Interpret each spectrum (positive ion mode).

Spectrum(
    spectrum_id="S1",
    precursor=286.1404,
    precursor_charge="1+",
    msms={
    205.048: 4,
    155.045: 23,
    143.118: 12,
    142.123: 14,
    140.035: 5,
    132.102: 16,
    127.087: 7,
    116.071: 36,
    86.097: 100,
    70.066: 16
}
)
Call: Ion formula C12H20N3O5+; adduct and structure open. (p = 0.92). RT = 92 s.
Assigned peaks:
- 70.066 C4H8N+
- 86.097 C5H12N+
- 116.071 C5H10NO2+
- 127.087 C6H11N2O+
- 132.102 C6H14NO2+
- 140.035 C6H6NO3+
- 142.123 C8H16NO+
- 143.118 C7H15N2O+
- 155.045 C6H7N2O3+

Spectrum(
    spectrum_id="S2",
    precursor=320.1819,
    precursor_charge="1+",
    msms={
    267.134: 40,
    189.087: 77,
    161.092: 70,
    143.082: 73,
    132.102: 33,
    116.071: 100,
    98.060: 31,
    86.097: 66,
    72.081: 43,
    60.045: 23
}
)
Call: Ion C13H26N3O6+, likely [M+H]+ of C13H25N3O6; structure open. Likely class: Carboxylic acids and derivatives. (p = 0.97). RT = 44 s.
Candidates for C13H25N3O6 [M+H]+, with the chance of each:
- Ser-Thr-Ile, CCC(C)C(NC(=O)C(NC(=O)C(N)CO)C(C)O)C(=O)O 11%
- Ser-Thr-Leu, CC(C)CC(NC(=O)C(NC(=O)C(N)CO)C(C)O)C(=O)O 9%
- other 80%
Assigned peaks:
- 60.045 C2H6NO+
- 72.081 C4H10N+
- 86.097 C5H12N+
- 98.060 C5H8NO+
- 116.071 C5H10NO2+
- 132.102 C6H14NO2+
- 143.082 C6H11N2O2+
- 161.092 C6H13N2O3+
- 189.087 C7H13N2O4+
- 267.134 C13H19N2O4+ loss of 2 H2O + NH3

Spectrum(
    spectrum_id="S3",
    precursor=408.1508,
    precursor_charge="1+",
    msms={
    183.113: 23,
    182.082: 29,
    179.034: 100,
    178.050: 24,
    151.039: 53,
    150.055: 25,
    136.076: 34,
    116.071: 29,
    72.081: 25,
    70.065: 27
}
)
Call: Ion C16H26NO11+, likely [M+H]+ of C16H25NO11; structure open. Likely class: Organooxygen compounds. (p = 0.92). RT = 68 s.
Candidates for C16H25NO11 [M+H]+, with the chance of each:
- COC1(C(=O)O)CC(O)C(NC(C)=O)C(C(OC(C)=O)C(O)COC(C)=O)O1 (in silico) 6%
- COC1(C(=O)O)CC(OC(C)=O)C(NC(C)=O)C(C(O)C(O)COC(C)=O)O1 3%
- COC(COC(C)=O)C(OC(C)=O)C1OC(O)(C(=O)O)CC(O)C1NC(C)=O (in silico) 3%
- other 88%
Assigned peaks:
- 70.065 C4H8N+
- 72.081 C4H10N+
- 116.071 C5H10NO2+
- 136.076 C8H10NO+
- 150.055 C8H8NO2+
- 151.039 C8H7O3+
- 178.050 C9H8NO3+
- 179.034 C9H7O4+
- 182.082 C9H12NO3+

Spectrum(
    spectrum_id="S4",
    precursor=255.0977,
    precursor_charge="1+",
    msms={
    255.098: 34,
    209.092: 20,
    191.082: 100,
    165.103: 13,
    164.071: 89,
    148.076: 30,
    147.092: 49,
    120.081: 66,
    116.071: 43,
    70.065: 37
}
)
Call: Ion formula C11H15N2O5+; adduct and structure open. Likely class: Carboxylic acids and derivatives. (p = 0.99). RT = 74 s.
Assigned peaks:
- 70.065 C4H8N+
- 116.071 C5H10NO2+
- 120.081 C8H10N+
- 147.092 C9H11N2+
- 148.076 C9H10NO+
- 164.071 C9H10NO2+ loss of C2H5NO3
- 165.103 C9H13N2O+ loss of C2H2O4
- 191.082 C10H11N2O2+ loss of CH2O2 + H2O
- 209.092 C10H13N2O3+ loss of CH2O2
- 255.098 C11H15N2O5+ precursor

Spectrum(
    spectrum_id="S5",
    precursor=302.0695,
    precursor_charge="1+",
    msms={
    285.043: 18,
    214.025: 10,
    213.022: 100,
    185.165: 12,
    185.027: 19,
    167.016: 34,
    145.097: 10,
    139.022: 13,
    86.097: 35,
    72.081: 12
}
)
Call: Ion formula C12H16NO6S+; adduct and structure open. (p = 0.98). RT = 62 s.
Candidates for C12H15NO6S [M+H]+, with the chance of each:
- NC(CSc1cc(CCC(=O)O)cc(O)c1O)C(=O)O (in silico) 12%
- other 88%
Assigned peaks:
- 72.081 C4H10N+
- 86.097 C5H12N+
- 139.022 C7H7OS+
- 167.016 C8H7O2S+
- 185.027 C8H9O3S+
- 213.022 C9H9O4S+ loss of C3H7NO2
- 285.043 C12H13O6S+ loss of NH3

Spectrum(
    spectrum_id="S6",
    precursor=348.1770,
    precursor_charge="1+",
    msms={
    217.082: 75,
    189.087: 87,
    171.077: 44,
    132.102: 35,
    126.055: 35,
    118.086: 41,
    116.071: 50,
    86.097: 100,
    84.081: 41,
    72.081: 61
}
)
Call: Ion C14H26N3O7+, likely [M+H]+ of C14H25N3O7; structure open. (p = 0.95). RT = 50 s.
Assigned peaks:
- 72.081 C4H10N+
- 84.081 C5H10N+
- 86.097 C5H12N+
- 116.071 C5H10NO2+
- 118.086 C5H12NO2+
- 126.055 C6H8NO2+
- 132.102 C6H14NO2+
- 171.077 C7H11N2O3+
- 189.087 C7H13N2O4+
- 217.082 C8H13N2O5+

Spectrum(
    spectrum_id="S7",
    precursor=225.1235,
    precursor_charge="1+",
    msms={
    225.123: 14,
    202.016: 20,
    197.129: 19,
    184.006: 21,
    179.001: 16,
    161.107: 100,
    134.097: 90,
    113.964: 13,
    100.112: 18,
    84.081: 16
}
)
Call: Ion formula C11H17N2O3+; adduct and structure open. (p = 0.97). RT = 79 s.
Assigned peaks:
- 84.081 C5H10N+
- 100.112 C6H14N+
- 134.097 C9H12N+ loss of C2H5NO3
- 161.107 C10H13N2+ loss of CH2O2 + H2O
- 197.129 C10H17N2O2+ loss of CO
- 225.123 C11H17N2O3+ precursor

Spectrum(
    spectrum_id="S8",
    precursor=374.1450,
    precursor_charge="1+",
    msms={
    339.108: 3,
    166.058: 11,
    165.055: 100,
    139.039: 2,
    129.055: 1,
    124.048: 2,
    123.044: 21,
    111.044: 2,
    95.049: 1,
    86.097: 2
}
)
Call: Ion C16H24NO9+, likely [M+NH4]+ of C16H20O9; structure open. Likely class: Organooxygen compounds. (p = 1.00). RT = 58 s.
Candidates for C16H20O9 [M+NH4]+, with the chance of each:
- O=C(CCc1ccc(O)c(O)c1)OC1CC(O)(C(=O)O)CC(O)C1O 10%
- other 90%
Assigned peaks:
- 123.044 C7H7O2+
- 165.055 C9H9O3+

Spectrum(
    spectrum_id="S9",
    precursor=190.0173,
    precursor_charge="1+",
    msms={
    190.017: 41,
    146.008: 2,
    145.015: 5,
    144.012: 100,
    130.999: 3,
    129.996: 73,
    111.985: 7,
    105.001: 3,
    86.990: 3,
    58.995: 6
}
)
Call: Ion C6H8NO4S+, likely [M+H]+ of C6H7NO4S; structure open. (p = 0.93). RT = 80 s.
Candidates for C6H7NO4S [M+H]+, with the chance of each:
- COC(=O)C1=NC(C(=O)O)CS1 (in silico) 13%
- Lanthionine ketimine, O=C(O)C1=NC(C(=O)O)CSC1 10%
- O=C(O)CC1N=C(C(=O)O)CS1 9%
- other 68%
Assigned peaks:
- 58.995 C2H3S+
- 111.985 C4H2NOS+ loss of C2H6O3
- 129.996 C4H4NO2S+ loss of C2H4O2
- 144.012 C5H6NO2S+ loss of CH2O2
- 190.017 C6H8NO4S+ precursor

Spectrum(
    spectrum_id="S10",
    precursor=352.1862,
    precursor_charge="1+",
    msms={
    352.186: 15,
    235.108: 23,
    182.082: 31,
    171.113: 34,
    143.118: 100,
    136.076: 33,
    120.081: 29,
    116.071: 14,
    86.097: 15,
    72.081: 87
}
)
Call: Ion C17H26N3O5+, likely [M+H]+ of C17H25N3O5; structure open. Likely class: Polypeptides. (p = 0.97). RT = 75 s.
Candidates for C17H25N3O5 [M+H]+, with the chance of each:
- Ala-Val-Tyr, CC(N)C(=O)NC(C(=O)NC(Cc1ccc(O)cc1)C(=O)O)C(C)C 51%
- Val-Ala-Tyr, CC(NC(=O)C(N)C(C)C)C(=O)NC(Cc1ccc(O)cc1)C(=O)O 10%
- Gly-Leu-Tyr, CC(C)CC(NC(=O)CN)C(=O)NC(Cc1ccc(O)cc1)C(=O)O 8%
- other 31%
Assigned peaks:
- 72.081 C4H10N+
- 86.097 C5H12N+
- 116.071 C5H10NO2+
- 120.081 C8H10N+
- 136.076 C8H10NO+
- 143.118 C7H15N2O+
- 171.113 C8H15N2O2+
- 182.082 C9H12NO3+
- 235.108 C12H15N2O3+
- 352.186 C17H26N3O5+ precursor

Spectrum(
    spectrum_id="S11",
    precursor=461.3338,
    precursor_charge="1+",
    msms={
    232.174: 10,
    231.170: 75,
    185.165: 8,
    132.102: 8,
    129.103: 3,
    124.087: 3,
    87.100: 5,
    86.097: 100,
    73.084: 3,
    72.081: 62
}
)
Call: Ion formula C22H45N4O6+; adduct and structure open. Likely class: Carboxylic acids and derivatives. (p = 0.98). RT = 50 s.
Assigned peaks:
- 72.081 C4H10N+
- 86.097 C5H12N+
- 132.102 C6H14NO2+
- 185.165 C10H21N2O+
- 231.170 C11H23N2O3+

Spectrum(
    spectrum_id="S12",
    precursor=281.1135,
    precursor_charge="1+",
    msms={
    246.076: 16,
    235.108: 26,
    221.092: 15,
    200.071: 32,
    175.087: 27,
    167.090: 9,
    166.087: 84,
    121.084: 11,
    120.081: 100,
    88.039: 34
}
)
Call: [M+H]+, C13H16N2O5, NC(CC(=O)O)C(O)=NC(Cc1ccccc1)C(=O)O, Asp-Phe [level 2]. RT = 63 s.
Assigned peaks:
- 88.039 C3H6NO2+
- 120.081 C8H10N+ phenylalanine immonium
- 166.087 C9H12NO2+
- 175.087 C10H11N2O+
- 200.071 C12H10NO2+ loss of CH7NO3
- 221.092 C11H13N2O3+ loss of C2H4O2
- 235.108 C12H15N2O3+ loss of CH2O2
- 246.076 C13H12NO4+ loss of H2O + NH3

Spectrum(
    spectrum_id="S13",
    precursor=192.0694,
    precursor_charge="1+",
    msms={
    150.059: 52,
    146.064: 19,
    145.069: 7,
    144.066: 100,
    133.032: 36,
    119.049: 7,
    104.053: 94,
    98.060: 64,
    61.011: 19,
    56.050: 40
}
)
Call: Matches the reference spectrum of N-acetyl-dl-methionine. Formula C7H13NO3S, ion [M+H]+, structure C(CSC)C(NC(C)=O)C(=O)O. The spectrum does not separate it from CCCC(=O)NC(CS)C(=O)O. RT = 66 s.
Assigned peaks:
- 56.050 C3H6N+
- 61.011 C2H5S+
- 98.060 C5H8NO+ loss of C2H6O2S
- 104.053 C4H10NS+ loss of C3H4O3
- 133.032 C5H9O2S+ loss of C2H5NO
- 144.066 C6H10NO3+ loss of CH4S
- 146.064 C6H12NOS+ loss of CH2O2
- 150.059 C5H12NO2S+ loss of C2H2O

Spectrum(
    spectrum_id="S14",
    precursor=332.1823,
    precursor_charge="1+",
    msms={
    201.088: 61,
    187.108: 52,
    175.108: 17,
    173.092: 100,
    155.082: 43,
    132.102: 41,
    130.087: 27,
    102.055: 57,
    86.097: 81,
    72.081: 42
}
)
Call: Ion C14H26N3O6+, likely [M+H]+ of C14H25N3O6; structure open. (p = 0.96). RT = 66 s.
Assigned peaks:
- 72.081 C4H10N+
- 86.097 C5H12N+
- 102.055 C4H8NO2+
- 130.087 C6H12NO2+
- 132.102 C6H14NO2+
- 155.082 C7H11N2O2+
- 173.092 C7H13N2O3+
- 175.108 C7H15N2O3+
- 187.108 C8H15N2O3+
- 201.088 C8H13N2O4+

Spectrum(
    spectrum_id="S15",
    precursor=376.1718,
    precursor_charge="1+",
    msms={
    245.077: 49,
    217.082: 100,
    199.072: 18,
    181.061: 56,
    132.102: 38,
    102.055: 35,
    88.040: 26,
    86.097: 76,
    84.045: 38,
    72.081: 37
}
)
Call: Ion C15H26N3O8+, likely [M+H]+ of C15H25N3O8; structure open. Likely class: Polypeptides. (p = 0.96). RT = 64 s.
Candidates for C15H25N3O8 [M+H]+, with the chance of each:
- Asp-Glu-Leu, CC(C)CC(NC(=O)C(CCC(=O)O)NC(=O)C(N)CC(=O)O)C(=O)O 10%
- Asp-Glu-Ile, CCC(C)C(NC(=O)C(CCC(=O)O)NC(=O)C(N)CC(=O)O)C(=O)O 7%
- Glu-Asp-Ile, CCC(C)C(NC(=O)C(CC(=O)O)NC(=O)C(N)CCC(=O)O)C(=O)O 4%
- other 79%
Assigned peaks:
- 72.081 C4H10N+
- 84.045 C4H6NO+
- 86.097 C5H12N+
- 88.040 C3H6NO2+
- 102.055 C4H8NO2+
- 132.102 C6H14NO2+
- 181.061 C8H9N2O3+
- 199.072 C8H11N2O4+
- 217.082 C8H13N2O5+
- 245.077 C9H13N2O6+

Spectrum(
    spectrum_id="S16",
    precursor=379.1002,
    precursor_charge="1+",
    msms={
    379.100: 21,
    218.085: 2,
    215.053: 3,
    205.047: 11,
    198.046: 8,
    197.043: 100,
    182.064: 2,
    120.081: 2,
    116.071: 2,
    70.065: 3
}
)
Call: Ion C16H20NaO9+, likely [M+Na]+ of C16H20O9; structure open. (p = 0.95). RT = 50 s.
Assigned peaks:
- 197.043 C7H10NaO5+
- 205.047 C9H10NaO4+
- 379.100 C16H20NaO9+ precursor

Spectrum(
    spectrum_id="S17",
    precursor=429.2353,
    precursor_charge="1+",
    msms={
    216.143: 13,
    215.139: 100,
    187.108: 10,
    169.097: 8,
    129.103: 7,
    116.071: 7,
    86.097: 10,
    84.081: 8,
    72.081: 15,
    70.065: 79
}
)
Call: Ion C19H33N4O7+, likely [M+H]+ of C19H32N4O7; structure open. Likely class: Polypeptides. (p = 0.98). RT = 86 s.
Candidates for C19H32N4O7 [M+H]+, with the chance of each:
- CC(C)C(N)C(=O)NC(CC(=O)O)C(=O)N1CCCC1C(=O)NC(C(=O)O)C(C)C (in silico) 22%
- other 78%
Assigned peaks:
- 70.065 C4H8N+
- 72.081 C4H10N+
- 84.081 C5H10N+
- 86.097 C5H12N+
- 116.071 C5H10NO2+
- 129.103 C6H13N2O+
- 169.097 C8H13N2O2+
- 187.108 C8H15N2O3+
- 215.139 C10H19N2O3+

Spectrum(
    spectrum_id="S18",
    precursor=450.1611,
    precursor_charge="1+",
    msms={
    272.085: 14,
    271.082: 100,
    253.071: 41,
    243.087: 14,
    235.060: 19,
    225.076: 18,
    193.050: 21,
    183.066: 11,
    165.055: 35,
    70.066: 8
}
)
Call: Ion formula C18H28NO12+; adduct and structure open. (p = 0.99). RT = 58 s.
Assigned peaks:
- 165.055 C9H9O3+
- 183.066 C9H11O4+
- 193.050 C10H9O4+
- 225.076 C11H13O5+
- 235.060 C12H11O5+
- 243.087 C11H15O6+
- 253.071 C12H13O6+
- 271.082 C12H15O7+

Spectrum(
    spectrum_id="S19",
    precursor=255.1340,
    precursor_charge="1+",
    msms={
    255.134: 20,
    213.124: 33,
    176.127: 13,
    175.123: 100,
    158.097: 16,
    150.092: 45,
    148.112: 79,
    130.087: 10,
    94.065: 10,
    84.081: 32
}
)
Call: Ion formula C12H19N2O4+; adduct and structure open. (p = 1.00). RT = 51 s.
Assigned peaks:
- 84.081 C5H10N+
- 94.065 C6H8N+
- 130.087 C6H12NO2+
- 148.112 C10H14N+
- 150.092 C9H12NO+
- 158.097 C11H12N+ loss of CH7NO4
- 175.123 C11H15N2+ loss of CH4O4
- 213.124 C10H17N2O3+ loss of C2H2O
- 255.134 C12H19N2O4+ precursor

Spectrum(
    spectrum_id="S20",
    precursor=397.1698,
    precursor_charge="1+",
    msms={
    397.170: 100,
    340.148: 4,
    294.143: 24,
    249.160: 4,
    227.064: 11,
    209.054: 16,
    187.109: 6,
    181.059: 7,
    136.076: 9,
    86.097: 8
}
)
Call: Ion C15H26N4NaO7+, likely [M+Na]+ of C15H26N4O7; structure open. (p = 0.98). RT = 78 s.
Assigned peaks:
- 86.097 C5H12N+
- 136.076 C8H10NO+
- 181.059 C6H10N2NaO3+
- 187.109 C8H15N2O3+
- 209.054 C7H10N2NaO4+
- 227.064 C7H12N2NaO5+
- 249.160 C14H21N2O2+
- 294.143 C12H21N3NaO4+
- 340.148 C13H23N3NaO6+ loss of C2H3NO
- 397.170 C15H26N4NaO7+ precursor

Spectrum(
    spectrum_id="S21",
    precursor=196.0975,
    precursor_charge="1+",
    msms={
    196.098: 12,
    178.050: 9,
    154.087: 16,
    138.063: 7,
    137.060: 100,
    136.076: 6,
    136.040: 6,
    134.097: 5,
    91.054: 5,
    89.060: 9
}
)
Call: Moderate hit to N-Acetyldopamine, CC(=O)NCCc1ccc(O)c(O)c1; C10H13NO3 as [M+H]+. The formula is firmer than the structure. (Benzenoids / Phenols). RT = 65 s.
Assigned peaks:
- 89.060 C4H9O2+
- 91.054 C7H7+
- 137.060 C8H9O2+ loss of C2H5NO
- 154.087 C8H12NO2+ loss of C2H2O
- 196.098 C10H14NO3+ precursor

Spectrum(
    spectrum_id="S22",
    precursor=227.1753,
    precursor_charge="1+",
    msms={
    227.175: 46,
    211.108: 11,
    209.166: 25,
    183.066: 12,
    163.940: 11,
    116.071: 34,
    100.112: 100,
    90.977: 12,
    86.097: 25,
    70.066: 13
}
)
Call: Ion formula C12H23N2O2+; adduct and structure open. (p = 0.94). RT = 90 s.
Assigned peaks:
- 70.066 C4H8N+
- 86.097 C5H12N+
- 100.112 C6H14N+
- 116.071 C5H10NO2+
- 209.166 C12H21N2O+ loss of H2O
- 227.175 C12H23N2O2+ precursor

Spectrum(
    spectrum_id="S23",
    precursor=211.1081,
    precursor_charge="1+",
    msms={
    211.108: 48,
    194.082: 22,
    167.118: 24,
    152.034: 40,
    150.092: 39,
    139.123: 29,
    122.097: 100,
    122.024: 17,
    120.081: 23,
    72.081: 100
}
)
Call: Ion C10H15N2O3+, likely [M+H]+ of C10H14N2O3; structure open. (p = 0.91). RT = 84 s.
Candidates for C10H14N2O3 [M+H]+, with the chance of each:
- NCCCCn1c(C=O)ccc1C(=O)O (in silico) 12%
- other 88%
Assigned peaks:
- 72.081 C4H10N+
- 120.081 C8H10N+ loss of C2H5NO3
- 122.024 C6H4NO2+ loss of C4H11NO
- 122.097 C8H12N+ loss of C2H3NO3
- 139.123 C8H15N2+ loss of C2O3
- 150.092 C9H12NO+ loss of CH3NO2
- 152.034 C7H6NO3+ loss of C3H9N
- 167.118 C9H15N2O+ loss of CO2
- 194.082 C10H12NO3+ loss of NH3
- 211.108 C10H15N2O3+ precursor

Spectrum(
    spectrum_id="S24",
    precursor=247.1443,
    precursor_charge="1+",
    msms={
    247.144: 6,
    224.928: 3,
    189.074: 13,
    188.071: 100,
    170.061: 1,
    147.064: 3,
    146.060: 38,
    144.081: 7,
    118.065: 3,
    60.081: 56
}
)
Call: Level 2: Hypaphorine | C14H18N2O2 | [M+H]+ | C[N+](C)(C)C(Cc1c[nH]c2ccccc12)C(=O)[O-]. Class: Organic acids and derivatives / Carboxylic acids and derivatives. RT = 92 s.
Assigned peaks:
- 60.081 C3H10N+ protonated trimethylamine
- 118.065 C8H8N+
- 144.081 C10H10N+
- 146.060 C9H8NO+
- 170.061 C11H8NO+ loss of C3H11NO
- 188.071 C11H10NO2+ loss of C3H9N
- 247.144 C14H19N2O2+ precursor

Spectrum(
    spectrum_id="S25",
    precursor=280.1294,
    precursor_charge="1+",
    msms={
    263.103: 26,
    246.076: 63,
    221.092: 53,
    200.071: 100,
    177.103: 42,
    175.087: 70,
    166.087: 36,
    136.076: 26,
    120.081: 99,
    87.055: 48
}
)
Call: Neutral formula C13H17N3O4 ([M+H]+); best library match asparaginyl-phenylalanine, SMILES NC(=O)CC(N)C(=O)NC(Cc1ccccc1)C(=O)O. Compound class: Organic acids and derivatives > Carboxylic acids and derivatives. RT = 52 s.
Assigned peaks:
- 87.055 C3H7N2O+
- 120.081 C8H10N+ phenylalanine immonium
- 166.087 C9H12NO2+
- 175.087 C10H11N2O+
- 177.103 C10H13N2O+
- 200.071 C12H10NO2+ loss of CH8N2O2
- 221.092 C11H13N2O3+ loss of C2H5NO
- 263.103 C13H15N2O4+ loss of NH3

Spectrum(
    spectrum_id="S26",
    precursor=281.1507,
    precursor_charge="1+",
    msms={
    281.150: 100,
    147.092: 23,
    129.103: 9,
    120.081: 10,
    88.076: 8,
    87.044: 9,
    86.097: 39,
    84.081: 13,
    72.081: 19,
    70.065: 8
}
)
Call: Ion formula C14H21N2O4+; adduct and structure open. Likely class: Carboxylic acids and derivatives. (p = 0.98). RT = 85 s.
Assigned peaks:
- 70.065 C4H8N+
- 72.081 C4H10N+
- 84.081 C5H10N+
- 86.097 C5H12N+
- 87.044 C4H7O2+
- 88.076 C4H10NO+
- 120.081 C8H10N+
- 129.103 C6H13N2O+
- 147.092 C9H11N2+
- 281.150 C14H21N2O4+ precursor

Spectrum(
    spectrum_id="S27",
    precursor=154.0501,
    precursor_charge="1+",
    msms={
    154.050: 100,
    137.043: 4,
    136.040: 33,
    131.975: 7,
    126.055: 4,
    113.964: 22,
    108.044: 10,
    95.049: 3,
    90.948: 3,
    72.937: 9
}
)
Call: Ion C7H8NO3+, likely [M+H]+ of C7H7NO3; structure open. Likely class: Benzene and substituted derivatives. (p = 0.96). RT = 48 s.
Candidates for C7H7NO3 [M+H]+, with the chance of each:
- 5-Aminosalicylic acid, Nc1ccc(O)c(C(=O)O)c1 32%
- Iso-maleimycin, O=C1NC(=O)C2=C1CC(O)C2 6%
- 2-Amino-5-hydroxybenzoic acid, Nc1ccc(O)cc1C(=O)O 6%
- 3-Hydroxyanthranilic acid, Nc1c(O)cccc1C(=O)O 6%
- other 50%
Assigned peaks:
- 95.049 C6H7O+ loss of CHNO2
- 108.044 C6H6NO+ loss of CH2O2
- 126.055 C6H8NO2+ loss of CO
- 136.040 C7H6NO2+ loss of H2O
- 154.050 C7H8NO3+ precursor

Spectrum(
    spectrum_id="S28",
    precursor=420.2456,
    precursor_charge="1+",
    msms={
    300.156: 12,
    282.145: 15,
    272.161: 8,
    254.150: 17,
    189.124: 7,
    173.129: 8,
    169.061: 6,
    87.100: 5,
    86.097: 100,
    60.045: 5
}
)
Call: Ion C17H34N5O7+, likely [M+NH4]+ of C17H30N4O7; structure open. (p = 0.94). RT = 77 s.
Assigned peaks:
- 60.045 C2H6NO+
- 86.097 C5H12N+
- 169.061 C7H9N2O3+
- 173.129 C8H17N2O2+
- 189.124 C8H17N2O3+
- 254.150 C12H20N3O3+
- 272.161 C12H22N3O4+
- 300.156 C13H22N3O5+

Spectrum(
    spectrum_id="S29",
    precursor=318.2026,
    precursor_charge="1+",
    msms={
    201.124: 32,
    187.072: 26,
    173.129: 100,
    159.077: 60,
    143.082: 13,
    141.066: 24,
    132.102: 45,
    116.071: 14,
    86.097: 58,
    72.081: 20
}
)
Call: Ion C14H28N3O5+, likely [M+H]+ of C14H27N3O5; structure open. Likely class: Polypeptides. (p = 0.98). RT = 48 s.
Candidates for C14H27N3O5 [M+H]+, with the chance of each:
- Thr-Val-Val, CC(C)C(NC(=O)C(NC(=O)C(N)C(C)O)C(C)C)C(=O)O 16%
- Ser-Leu-Val, CC(C)CC(NC(=O)C(N)CO)C(=O)NC(C(=O)O)C(C)C 3%
- other 81%
Assigned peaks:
- 72.081 C4H10N+
- 86.097 C5H12N+
- 116.071 C5H10NO2+
- 132.102 C6H14NO2+
- 141.066 C6H9N2O2+
- 143.082 C6H11N2O2+
- 159.077 C6H11N2O3+
- 173.129 C8H17N2O2+
- 187.072 C7H11N2O4+
- 201.124 C9H17N2O3+

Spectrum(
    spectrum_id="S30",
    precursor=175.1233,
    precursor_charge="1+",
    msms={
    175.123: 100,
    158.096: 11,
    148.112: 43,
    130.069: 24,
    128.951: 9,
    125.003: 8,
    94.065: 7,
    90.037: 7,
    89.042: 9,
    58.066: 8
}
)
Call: Ion formula C11H15N2+; adduct and structure open. Possibly formed in the source. (p = 0.97). RT = 46 s.
Assigned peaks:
- 58.066 C3H8N+
- 94.065 C6H8N+ loss of C5H7N
- 148.112 C10H14N+ loss of HCN
- 158.096 C11H12N+ loss of NH3
- 175.123 C11H15N2+ precursor

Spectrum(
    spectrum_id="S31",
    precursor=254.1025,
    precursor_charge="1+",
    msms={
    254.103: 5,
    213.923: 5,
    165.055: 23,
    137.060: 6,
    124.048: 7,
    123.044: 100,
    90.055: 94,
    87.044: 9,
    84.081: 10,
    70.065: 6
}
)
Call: Ion C12H16NO5+, likely [M+H]+ of C12H15NO5; structure open. (p = 0.98). RT = 91 s.
Candidates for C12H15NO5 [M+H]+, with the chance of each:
- 2-[3-(3,4-dihydroxyphenyl)propanoylamino]propanoic acid, CC(NC(=O)CCc1ccc(O)c(O)c1)C(=O)O (in silico) 15%
- O=C(CCc1ccc(O)c(O)c1)N1CC(O)CO1 5%
- other 80%
Assigned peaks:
- 70.065 C4H8N+
- 84.081 C5H10N+
- 87.044 C4H7O2+
- 90.055 C3H8NO2+
- 123.044 C7H7O2+
- 137.060 C8H9O2+
- 165.055 C9H9O3+ loss of C3H7NO2
- 254.103 C12H16NO5+ precursor

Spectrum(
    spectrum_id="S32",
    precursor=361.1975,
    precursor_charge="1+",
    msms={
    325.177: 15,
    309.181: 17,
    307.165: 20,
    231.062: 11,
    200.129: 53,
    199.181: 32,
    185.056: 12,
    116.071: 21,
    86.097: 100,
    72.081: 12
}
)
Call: Ion C16H29N2O7+, likely [M+H]+ of C16H28N2O7; structure open. Likely class: Carboxylic acids and derivatives. (p = 0.85). RT = 81 s.
Assigned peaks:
- 72.081 C4H10N+
- 86.097 C5H12N+
- 116.071 C5H10NO2+
- 185.056 C7H9N2O4+
- 199.181 C11H23N2O+
- 200.129 C10H18NO3+
- 231.062 C8H11N2O6+
- 307.165 C16H23N2O4+ loss of 3 H2O
- 325.177 C16H25N2O5+ loss of 2 H2O

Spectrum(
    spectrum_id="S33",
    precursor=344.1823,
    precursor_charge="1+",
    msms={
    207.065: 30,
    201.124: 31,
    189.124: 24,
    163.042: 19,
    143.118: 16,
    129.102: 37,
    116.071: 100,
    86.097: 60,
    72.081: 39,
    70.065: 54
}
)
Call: Ion C15H26N3O6+, likely [M+H]+ of C15H25N3O6; structure open. Likely class: Carboxylic acids and derivatives. (p = 0.94). RT = 90 s.
Candidates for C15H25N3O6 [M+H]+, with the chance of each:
- Asp-Ile-Pro, CCC(C)C(NC(=O)C(N)CC(=O)O)C(=O)N1CCCC1C(=O)O 6%
- Asp-Leu-Pro, CC(C)CC(NC(=O)C(N)CC(=O)O)C(=O)N1CCCC1C(=O)O 4%
- other 90%
Assigned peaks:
- 70.065 C4H8N+
- 72.081 C4H10N+
- 86.097 C5H12N+
- 116.071 C5H10NO2+
- 129.102 C6H13N2O+
- 143.118 C7H15N2O+
- 189.124 C8H17N2O3+
- 201.124 C9H17N2O3+

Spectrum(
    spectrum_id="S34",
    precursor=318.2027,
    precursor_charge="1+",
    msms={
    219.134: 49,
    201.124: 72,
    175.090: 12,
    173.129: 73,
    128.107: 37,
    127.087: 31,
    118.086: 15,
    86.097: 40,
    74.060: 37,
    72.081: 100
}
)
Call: Ion C14H28N3O5+, likely [M+H]+ of C14H27N3O5; structure open. (p = 0.98). RT = 77 s.
Candidates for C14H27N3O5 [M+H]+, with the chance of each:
- Val-Thr-Val, CC(C)C(N)C(=O)NC(C(=O)NC(C(=O)O)C(C)C)C(C)O 49%
- other 51%
Assigned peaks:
- 72.081 C4H10N+
- 74.060 C3H8NO+
- 86.097 C5H12N+
- 118.086 C5H12NO2+
- 127.087 C6H11N2O+
- 128.107 C7H14NO+
- 173.129 C8H17N2O2+
- 201.124 C9H17N2O3+
- 219.134 C9H19N2O4+ loss of C5H9NO

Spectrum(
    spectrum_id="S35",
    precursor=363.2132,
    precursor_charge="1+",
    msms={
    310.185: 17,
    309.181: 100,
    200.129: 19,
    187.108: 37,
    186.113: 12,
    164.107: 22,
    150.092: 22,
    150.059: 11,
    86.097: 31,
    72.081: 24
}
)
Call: Ion C16H31N2O7+, likely [M+H]+ of C16H30N2O7; structure open. (p = 0.77). RT = 62 s.
Assigned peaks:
- 72.081 C4H10N+
- 86.097 C5H12N+
- 150.092 C9H12NO+
- 164.107 C10H14NO+
- 186.113 C9H16NO3+
- 187.108 C8H15N2O3+
- 200.129 C10H18NO3+
- 309.181 C16H25N2O4+ loss of 3 H2O

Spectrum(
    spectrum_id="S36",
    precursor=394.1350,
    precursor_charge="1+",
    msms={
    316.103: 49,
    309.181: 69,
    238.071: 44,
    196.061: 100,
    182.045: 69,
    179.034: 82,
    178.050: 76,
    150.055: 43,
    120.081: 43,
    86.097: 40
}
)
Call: Ion formula C15H24NO11+; adduct and structure open. (p = 0.99). RT = 54 s.
Assigned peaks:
- 86.097 C5H12N+
- 120.081 C8H10N+
- 150.055 C8H8NO2+
- 178.050 C9H8NO3+
- 179.034 C9H7O4+
- 182.045 C8H8NO4+
- 196.061 C9H10NO4+
- 316.103 C13H18NO8+ loss of C2H6O3

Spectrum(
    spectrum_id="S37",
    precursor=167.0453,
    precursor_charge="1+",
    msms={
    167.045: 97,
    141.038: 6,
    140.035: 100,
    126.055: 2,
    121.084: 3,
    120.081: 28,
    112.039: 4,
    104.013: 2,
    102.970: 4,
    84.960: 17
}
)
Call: Ion C7H7N2O3+, likely [M+H]+ of C7H6N2O3; structure open. Likely class: Pyridines and derivatives. (p = 0.96). RT = 46 s.
Candidates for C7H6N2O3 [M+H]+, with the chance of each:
- 6-carbamoylpyridine-2-carboxylic acid, NC(=O)c1cccc(C(=O)O)n1 12%
- 2-carbamoylpyridine-4-carboxylic acid, NC(=O)c1cc(C(=O)O)ccn1 8%
- other 80%
Assigned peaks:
- 140.035 C6H6NO3+ loss of HCN
- 167.045 C7H7N2O3+ precursor

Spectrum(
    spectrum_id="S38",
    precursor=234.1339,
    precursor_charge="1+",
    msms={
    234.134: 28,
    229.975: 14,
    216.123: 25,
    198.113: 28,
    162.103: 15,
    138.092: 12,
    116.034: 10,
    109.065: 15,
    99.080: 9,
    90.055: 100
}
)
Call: Ion C10H20NO5+, likely [M+H]+ of C10H19NO5; structure open. (p = 0.95). RT = 76 s.
Candidates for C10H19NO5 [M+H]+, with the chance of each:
- CC(O)C(C)(C)C(O)C(=O)NCCC(=O)O 20%
- CCC(C)(CO)C(O)C(=O)NCCC(=O)O (in silico) 10%
- CC(C)(CCO)C(O)C(=O)NCCC(=O)O 3%
- other 67%
Assigned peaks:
- 90.055 C3H8NO2+
- 99.080 C6H11O+
- 109.065 C7H9O+
- 116.034 C4H6NO3+
- 138.092 C8H12NO+ loss of C2H8O4
- 198.113 C10H16NO3+ loss of 2 H2O
- 216.123 C10H18NO4+ loss of H2O
- 234.134 C10H20NO5+ precursor

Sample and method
Organism or sample type: Homo sapiens
Acquired on: Q Exactive
Preparation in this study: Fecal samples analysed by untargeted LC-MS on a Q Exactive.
Material: feces
Clinical group: inflammatory bowel disease
Study: IBD Stool Samples Metabolomics
